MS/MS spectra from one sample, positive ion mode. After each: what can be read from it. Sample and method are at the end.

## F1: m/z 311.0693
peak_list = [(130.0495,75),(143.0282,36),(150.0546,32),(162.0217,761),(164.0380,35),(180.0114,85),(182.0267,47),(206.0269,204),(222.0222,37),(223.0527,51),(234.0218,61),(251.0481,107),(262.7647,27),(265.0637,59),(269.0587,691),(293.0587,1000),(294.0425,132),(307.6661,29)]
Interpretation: C13H15N2O5S+; most likely C13H14N2O5S as [M+H]+. No structure assigned. Estimated probability 0.92. RT = 263 s.
Assigned peaks: m/z 294.0425 C13H12NO5S+ (loss of NH3); m/z 293.0587 C13H13N2O4S+ (loss of H2O); m/z 269.0587 C11H13N2O4S+ (loss of C2H2O); m/z 265.0637 C12H13N2O3S+ (loss of CH2O2); m/z 251.0481 C11H11N2O3S+ (loss of C2H4O2); m/z 234.0218 C11H8NO3S+ (loss of C2H7NO2); m/z 223.0527 C10H11N2O2S+ (loss of C3H4O3); m/z 206.0269 C10H8NO2S+; m/z 182.0267 C8H8NO2S+; m/z 180.0114 C8H6NO2S+; m/z 162.0217 C5H8NO3S+; m/z 130.0495 C5H8NO3+

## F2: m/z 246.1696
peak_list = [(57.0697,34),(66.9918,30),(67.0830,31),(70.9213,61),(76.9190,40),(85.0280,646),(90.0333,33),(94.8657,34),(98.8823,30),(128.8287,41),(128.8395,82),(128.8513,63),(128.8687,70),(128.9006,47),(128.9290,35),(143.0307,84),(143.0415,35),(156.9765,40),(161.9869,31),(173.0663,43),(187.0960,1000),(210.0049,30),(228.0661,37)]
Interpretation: Ion formula C12H24NO4+; adduct and structure open. Estimated probability 1.00. RT = 273 s.
Assigned peaks: m/z 187.0960 C9H15O4+ (loss of C3H9N); m/z 85.0280 C4H5O2+

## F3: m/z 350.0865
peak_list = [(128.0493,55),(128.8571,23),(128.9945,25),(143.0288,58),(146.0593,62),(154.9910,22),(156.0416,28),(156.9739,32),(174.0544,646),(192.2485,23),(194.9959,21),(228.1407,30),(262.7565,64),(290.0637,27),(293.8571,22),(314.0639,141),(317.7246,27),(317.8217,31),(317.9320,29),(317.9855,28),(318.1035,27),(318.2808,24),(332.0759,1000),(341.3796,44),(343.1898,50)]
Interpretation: C16H16NO8+; most likely C16H15NO8 as [M+H]+. No structure assigned. Estimated probability 0.93. RT = 303 s.
Assigned peaks: m/z 332.0759 C16H14NO7+ (loss of H2O); m/z 174.0544 C10H8NO2+; m/z 146.0593 C9H8NO+; m/z 128.0493 C9H6N+
Ranked candidates for C16H15NO8 [M+H]+: O=CC(O)C(O)C(O)C(O)C(=O)OC(=O)c1ccc2ccccc2n1 (in silico) 0.10; other 0.90

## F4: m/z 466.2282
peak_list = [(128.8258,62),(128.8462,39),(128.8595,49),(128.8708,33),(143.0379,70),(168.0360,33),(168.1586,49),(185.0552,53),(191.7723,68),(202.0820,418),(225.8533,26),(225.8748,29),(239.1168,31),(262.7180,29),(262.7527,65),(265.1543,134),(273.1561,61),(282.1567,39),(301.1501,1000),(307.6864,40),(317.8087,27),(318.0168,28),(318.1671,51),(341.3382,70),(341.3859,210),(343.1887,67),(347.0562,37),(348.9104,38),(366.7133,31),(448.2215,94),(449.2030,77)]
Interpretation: C21H32N5O7+; most likely C21H31N5O7 as [M+H]+. No structure assigned. Estimated probability 0.93. RT = 309 s.
Assigned peaks: m/z 449.2030 C21H29N4O7+ (loss of NH3); m/z 301.1501 C12H21N4O5+; m/z 265.1543 C14H21N2O3+; m/z 202.0820 C7H12N3O4+; m/z 185.0552 C7H9N2O4+

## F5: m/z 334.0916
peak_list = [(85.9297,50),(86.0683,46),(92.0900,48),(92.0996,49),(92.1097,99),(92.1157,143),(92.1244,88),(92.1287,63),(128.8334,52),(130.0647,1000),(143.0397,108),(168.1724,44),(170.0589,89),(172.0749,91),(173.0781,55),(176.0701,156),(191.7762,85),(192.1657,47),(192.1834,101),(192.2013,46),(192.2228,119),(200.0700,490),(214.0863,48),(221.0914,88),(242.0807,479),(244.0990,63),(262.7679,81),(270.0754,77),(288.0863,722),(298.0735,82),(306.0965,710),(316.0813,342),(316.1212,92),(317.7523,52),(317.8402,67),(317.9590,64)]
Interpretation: Ion formula C16H16NO7+; adduct and structure open. Estimated probability 0.99. RT = 328 s.
Assigned peaks: m/z 316.0813 C16H14NO6+ (loss of H2O); m/z 306.0965 C15H16NO6+ (loss of CO); m/z 288.0863 C15H14NO5+ (loss of CH2O2); m/z 270.0754 C15H12NO4+ (loss of CH2O2 + H2O); m/z 242.0807 C14H12NO3+ (loss of C2H4O4); m/z 214.0863 C13H12NO2+; m/z 200.0700 C12H10NO2+; m/z 176.0701 C10H10NO2+; m/z 172.0749 C11H10NO+; m/z 170.0589 C11H8NO+; m/z 130.0647 C9H8N+

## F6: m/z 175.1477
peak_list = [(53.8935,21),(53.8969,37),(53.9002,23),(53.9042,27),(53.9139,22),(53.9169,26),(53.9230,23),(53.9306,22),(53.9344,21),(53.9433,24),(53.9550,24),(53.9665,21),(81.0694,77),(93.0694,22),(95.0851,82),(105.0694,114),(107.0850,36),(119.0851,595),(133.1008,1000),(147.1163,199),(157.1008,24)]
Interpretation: Ion formula C13H19+; adduct and structure open. Estimated probability 1.00. RT = 347 s.
Assigned peaks: m/z 147.1163 C11H15+ (loss of C2H4); m/z 133.1008 C10H13+ (loss of C3H6); m/z 119.0851 C9H11+ (loss of C4H8); m/z 105.0694 C8H9+ (loss of C5H10); m/z 95.0851 C7H11+ (loss of C6H8); m/z 81.0694 C6H9+ (loss of C7H10)
Ranked candidates for C13H20O [M+H-H2O]+: 2,5,5-trimethyl-1,3,6,7-tetrahydronaphthalen-2-ol, CC1(O)CC=C2C(=CCCC2(C)C)C1 0.12; CC1=CC2=CC(O)CC(C)(C)C2CC1 (in silico) 0.03; other 0.85

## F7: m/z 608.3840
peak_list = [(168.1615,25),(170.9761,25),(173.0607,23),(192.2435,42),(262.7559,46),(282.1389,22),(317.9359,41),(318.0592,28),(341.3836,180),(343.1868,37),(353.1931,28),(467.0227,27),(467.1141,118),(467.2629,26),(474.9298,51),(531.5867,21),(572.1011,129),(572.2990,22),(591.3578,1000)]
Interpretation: Not annotated. RT = 350 s

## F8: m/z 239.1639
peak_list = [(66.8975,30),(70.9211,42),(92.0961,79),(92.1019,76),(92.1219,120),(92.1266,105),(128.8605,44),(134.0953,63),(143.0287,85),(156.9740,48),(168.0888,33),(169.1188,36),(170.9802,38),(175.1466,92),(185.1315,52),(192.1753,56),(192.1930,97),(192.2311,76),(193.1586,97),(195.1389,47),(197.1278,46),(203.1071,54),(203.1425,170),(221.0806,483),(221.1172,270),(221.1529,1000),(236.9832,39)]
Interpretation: Ion formula C14H23O3+; adduct and structure open. Estimated probability 0.99. RT = 375 s.
Assigned peaks: m/z 221.1529 C14H21O2+ (loss of H2O); m/z 203.1425 C14H19O+ (loss of 2 H2O); m/z 193.1586 C13H21O+ (loss of CH2O2); m/z 185.1315 C14H17+ (loss of 3 H2O)

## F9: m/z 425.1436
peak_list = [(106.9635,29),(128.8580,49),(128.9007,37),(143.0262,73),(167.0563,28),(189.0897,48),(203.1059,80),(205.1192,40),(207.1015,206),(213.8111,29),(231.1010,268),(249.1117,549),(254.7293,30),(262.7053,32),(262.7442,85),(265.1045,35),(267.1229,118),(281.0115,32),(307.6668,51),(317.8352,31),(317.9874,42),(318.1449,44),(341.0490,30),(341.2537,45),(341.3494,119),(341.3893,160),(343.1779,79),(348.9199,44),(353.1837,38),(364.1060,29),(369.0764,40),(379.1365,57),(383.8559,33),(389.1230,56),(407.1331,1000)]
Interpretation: Ion formula C20H25O10+; adduct and structure open. Estimated probability 1.00. RT = 379 s.
Assigned peaks: m/z 407.1331 C20H23O9+ (loss of H2O); m/z 389.1230 C20H21O8+ (loss of 2 H2O); m/z 379.1365 C19H23O8+ (loss of CH2O2); m/z 267.1229 C14H19O5+; m/z 249.1117 C14H17O4+; m/z 231.1010 C14H15O3+; m/z 207.1015 C12H15O3+; m/z 203.1059 C13H15O2+; m/z 189.0897 C12H13O2+

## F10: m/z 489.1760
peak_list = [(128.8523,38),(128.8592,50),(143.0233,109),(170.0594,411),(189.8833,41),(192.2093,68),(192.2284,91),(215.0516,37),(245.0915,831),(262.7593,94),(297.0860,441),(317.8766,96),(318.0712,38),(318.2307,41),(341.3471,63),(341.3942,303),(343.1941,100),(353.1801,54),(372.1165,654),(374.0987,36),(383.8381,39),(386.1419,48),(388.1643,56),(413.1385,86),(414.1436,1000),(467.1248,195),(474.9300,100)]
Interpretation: Ion formula C26H25N4O6+; adduct and structure open. Estimated probability 0.96. RT = 383 s.
Assigned peaks: m/z 414.1436 C24H20N3O4+ (loss of C2H5NO2); m/z 388.1643 C23H22N3O3+; m/z 297.0860 C16H13N2O4+; m/z 245.0915 C13H13N2O3+; m/z 170.0594 C11H8NO+

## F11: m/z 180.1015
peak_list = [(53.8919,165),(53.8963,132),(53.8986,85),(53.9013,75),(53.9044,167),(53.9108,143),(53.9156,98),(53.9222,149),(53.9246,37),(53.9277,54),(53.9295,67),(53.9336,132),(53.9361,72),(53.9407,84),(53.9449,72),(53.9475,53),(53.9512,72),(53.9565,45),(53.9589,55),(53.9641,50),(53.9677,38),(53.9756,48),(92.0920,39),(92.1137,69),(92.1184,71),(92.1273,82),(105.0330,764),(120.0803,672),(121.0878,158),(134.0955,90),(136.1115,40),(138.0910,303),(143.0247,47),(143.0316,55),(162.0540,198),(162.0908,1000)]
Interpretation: C10H14NO2+; most likely C10H13NO2 as [M+H]+. No structure assigned. Estimated probability 0.93. RT = 398 s.
Assigned peaks: m/z 162.0908 C10H12NO+ (loss of H2O); m/z 138.0910 C8H12NO+ (loss of C2H2O); m/z 136.1115 C9H14N+ (loss of CO2); m/z 134.0955 C9H12N+ (loss of CH2O2); m/z 121.0878 C8H11N+•; m/z 120.0803 C8H10N+ (loss of C2H4O2); m/z 105.0330 C7H5O+ (loss of C3H9NO)

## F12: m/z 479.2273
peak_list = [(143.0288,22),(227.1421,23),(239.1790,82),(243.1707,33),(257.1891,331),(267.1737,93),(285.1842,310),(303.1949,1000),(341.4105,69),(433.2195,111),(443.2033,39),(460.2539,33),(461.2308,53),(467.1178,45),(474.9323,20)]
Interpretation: Ion formula C25H35O9+; adduct and structure open. Estimated probability 0.99. RT = 416 s.
Assigned peaks: m/z 433.2195 C24H33O7+ (loss of CH2O2); m/z 303.1949 C19H27O3+; m/z 285.1842 C19H25O2+; m/z 267.1737 C19H23O+; m/z 257.1891 C18H25O+; m/z 239.1790 C18H23+
Ranked candidates for C25H34O9 [M+H]+: 4-Hadg, CC12CCC3C(CCC4=C(OC5OC(C(=O)O)C(O)C(O)C5O)C(=O)CCC43C)C1CCC2=O 0.20; other 0.80

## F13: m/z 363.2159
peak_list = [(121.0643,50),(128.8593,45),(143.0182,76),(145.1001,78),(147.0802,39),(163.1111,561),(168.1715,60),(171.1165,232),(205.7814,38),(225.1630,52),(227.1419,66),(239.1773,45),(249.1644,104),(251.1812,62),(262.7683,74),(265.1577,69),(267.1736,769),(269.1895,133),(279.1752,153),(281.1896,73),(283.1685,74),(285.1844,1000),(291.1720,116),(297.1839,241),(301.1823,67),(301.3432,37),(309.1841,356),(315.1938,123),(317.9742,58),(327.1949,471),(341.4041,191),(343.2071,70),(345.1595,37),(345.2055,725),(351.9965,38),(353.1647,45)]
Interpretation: C21H31O5+; most likely C21H30O5 as [M+H]+. No structure assigned. Estimated probability 0.96. RT = 417 s.
Assigned peaks: m/z 345.2055 C21H29O4+ (loss of H2O); m/z 327.1949 C21H27O3+ (loss of 2 H2O); m/z 315.1938 C20H27O3+ (loss of CH4O2); m/z 309.1841 C21H25O2+ (loss of 3 H2O); m/z 297.1839 C20H25O2+ (loss of CH6O3); m/z 285.1844 C19H25O2+ (loss of C2H6O3); m/z 283.1685 C19H23O2+ (loss of C2H8O3); m/z 281.1896 C20H25O+ (loss of CH6O4); m/z 269.1895 C19H25O+ (loss of C2H6O4); m/z 267.1736 C19H23O+ (loss of C2H8O4); m/z 265.1577 C19H21O+ (loss of C2H10O4); m/z 227.1419 C16H19O+; m/z 225.1630 C17H21+; m/z 171.1165 C13H15+; m/z 163.1111 C11H15O+; m/z 145.1001 C11H13+; m/z 121.0643 C8H9O+
Ranked candidates for C21H30O5 [M+H]+: CC12CCC(=O)C=C1CCC1C2C(=O)CC2(C)C1CCC2(O)C(O)CO 0.18; CC12CCC(=O)C=C1CCC1C2C(O)CC23COC(O)(CO)C2CCC13 0.08; CC12CCC(=O)C=C1CCC1C2C(O)CC2(C)C1CCC21OC1(O)CO 0.06; CC12CCC(=O)C=C1CCC1C2C(=O)CC2(C)C(C(O)CO)CCC12O 0.05; other 0.63

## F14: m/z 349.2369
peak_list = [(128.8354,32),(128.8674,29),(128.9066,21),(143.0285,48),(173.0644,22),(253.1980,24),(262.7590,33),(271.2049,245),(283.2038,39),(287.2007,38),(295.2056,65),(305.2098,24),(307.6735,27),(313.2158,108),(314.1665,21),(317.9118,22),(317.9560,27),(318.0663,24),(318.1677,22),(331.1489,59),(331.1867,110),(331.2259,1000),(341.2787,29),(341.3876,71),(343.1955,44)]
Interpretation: C21H33O4+; most likely C21H32O4 as [M+H]+. No structure assigned. Estimated probability 0.93. RT = 418 s.
Assigned peaks: m/z 331.2259 C21H31O3+ (loss of H2O); m/z 313.2158 C21H29O2+ (loss of 2 H2O); m/z 295.2056 C21H27O+ (loss of 3 H2O); m/z 271.2049 C19H27O+ (loss of C2H6O3)
Ranked candidates for C21H32O4 [M+H]+: CC(=O)C1(O)CCC2C3CCC4CC(O)CCC4(C)C3C(=O)CC21C 0.39; 17,20,21-Trihydroxypregn-4-en-3-one, CC12CCC(=O)C=C1CCC1C2CCC2(C)C1CCC2(O)C(O)CO 0.20; Alfadolone, CC12CC(=O)C3C(CCC4CC(O)CCC43C)C1CCC2C(=O)CO 0.14; CC(=O)C1(O)CCC2C3CC(=O)C4CC(O)CCC4(C)C3CCC21C 0.07; other 0.20

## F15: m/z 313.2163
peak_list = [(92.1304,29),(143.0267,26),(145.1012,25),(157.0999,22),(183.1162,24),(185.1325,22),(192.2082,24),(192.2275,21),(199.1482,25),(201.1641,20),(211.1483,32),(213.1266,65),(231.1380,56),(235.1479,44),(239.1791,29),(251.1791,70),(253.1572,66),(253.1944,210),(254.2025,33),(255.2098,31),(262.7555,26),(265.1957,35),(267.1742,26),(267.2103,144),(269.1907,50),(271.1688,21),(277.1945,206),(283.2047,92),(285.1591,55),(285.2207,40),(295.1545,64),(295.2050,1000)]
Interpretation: Ion formula C21H29O2+; adduct and structure open. Estimated probability 1.00. RT = 433 s.
Assigned peaks: m/z 295.2050 C21H27O+ (loss of H2O); m/z 283.2047 C20H27O+ (loss of CH2O); m/z 277.1945 C21H25+ (loss of 2 H2O); m/z 267.2103 C20H27+ (loss of CH2O2); m/z 253.1944 C19H25+ (loss of C2H4O2); m/z 253.1572 C18H21O+ (loss of C3H8O); m/z 251.1791 C19H23+ (loss of C2H6O2); m/z 235.1479 C18H19+ (loss of C3H10O2); m/z 231.1380 C15H19O2+ (loss of C6H10); m/z 213.1266 C15H17O+

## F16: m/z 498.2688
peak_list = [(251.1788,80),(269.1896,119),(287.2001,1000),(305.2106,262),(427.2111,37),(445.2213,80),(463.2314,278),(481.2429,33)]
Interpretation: C25H40NO9+; most likely C25H36O9 as [M+NH4]+. No structure assigned. Estimated probability 0.98. RT = 460 s.
Assigned peaks: m/z 463.2314 C25H35O8+ (loss of H2O + NH3); m/z 445.2213 C25H33O7+ (loss of 2 H2O + NH3); m/z 305.2106 C19H29O3+; m/z 287.2001 C19H27O2+; m/z 269.1896 C19H25O+; m/z 251.1788 C19H23+
Ranked candidates for C25H36O9 [M+NH4]+: 11-Oxo-androsterone glucuronide, CC12CC(=O)C3C(CCC4CC(OC5OC(C(=O)O)C(O)C(O)C5O)CCC43C)C1CCC2=O 0.31; other 0.69

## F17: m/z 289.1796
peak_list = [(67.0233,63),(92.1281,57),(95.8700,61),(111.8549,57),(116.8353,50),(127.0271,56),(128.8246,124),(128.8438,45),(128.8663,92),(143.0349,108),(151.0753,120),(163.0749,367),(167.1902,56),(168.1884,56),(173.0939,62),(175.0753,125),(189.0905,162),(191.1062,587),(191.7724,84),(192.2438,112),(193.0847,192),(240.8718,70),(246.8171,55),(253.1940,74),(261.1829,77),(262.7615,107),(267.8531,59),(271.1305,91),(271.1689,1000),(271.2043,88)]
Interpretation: Ion formula C18H25O3+; adduct and structure open. Estimated probability 0.99. RT = 491 s.
Assigned peaks: m/z 271.1689 C18H23O2+ (loss of H2O); m/z 193.0847 C11H13O3+ (loss of C7H12); m/z 191.1062 C12H15O2+ (loss of C6H10O); m/z 189.0905 C12H13O2+; m/z 175.0753 C11H11O2+; m/z 163.0749 C10H11O2+; m/z 151.0753 C9H11O2+

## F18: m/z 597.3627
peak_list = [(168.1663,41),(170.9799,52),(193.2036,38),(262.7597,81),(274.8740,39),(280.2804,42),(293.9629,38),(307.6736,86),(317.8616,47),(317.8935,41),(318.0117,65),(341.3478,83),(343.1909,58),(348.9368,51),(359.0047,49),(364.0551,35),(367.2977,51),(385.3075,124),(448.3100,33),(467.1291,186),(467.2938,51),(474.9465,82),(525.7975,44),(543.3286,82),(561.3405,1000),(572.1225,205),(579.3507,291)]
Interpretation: Ion formula C32H53O10+; adduct and structure open. Estimated probability 0.92. RT = 501 s.
Assigned peaks: m/z 579.3507 C32H51O9+ (loss of H2O); m/z 561.3405 C32H49O8+ (loss of 2 H2O); m/z 543.3286 C32H47O7+ (loss of 3 H2O); m/z 367.2977 C26H39O+

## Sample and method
Organism: Homo sapiens
Mass spectrometer: LTQ Orbitrap
Study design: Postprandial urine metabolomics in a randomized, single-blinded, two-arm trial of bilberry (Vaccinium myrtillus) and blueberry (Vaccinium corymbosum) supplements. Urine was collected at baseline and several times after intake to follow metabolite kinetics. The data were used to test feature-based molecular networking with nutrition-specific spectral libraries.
Time: 0 min
Treatment: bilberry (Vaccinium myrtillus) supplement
Method: positive ionization, DDA, LTQ Orbitrap
Material: urine
Title: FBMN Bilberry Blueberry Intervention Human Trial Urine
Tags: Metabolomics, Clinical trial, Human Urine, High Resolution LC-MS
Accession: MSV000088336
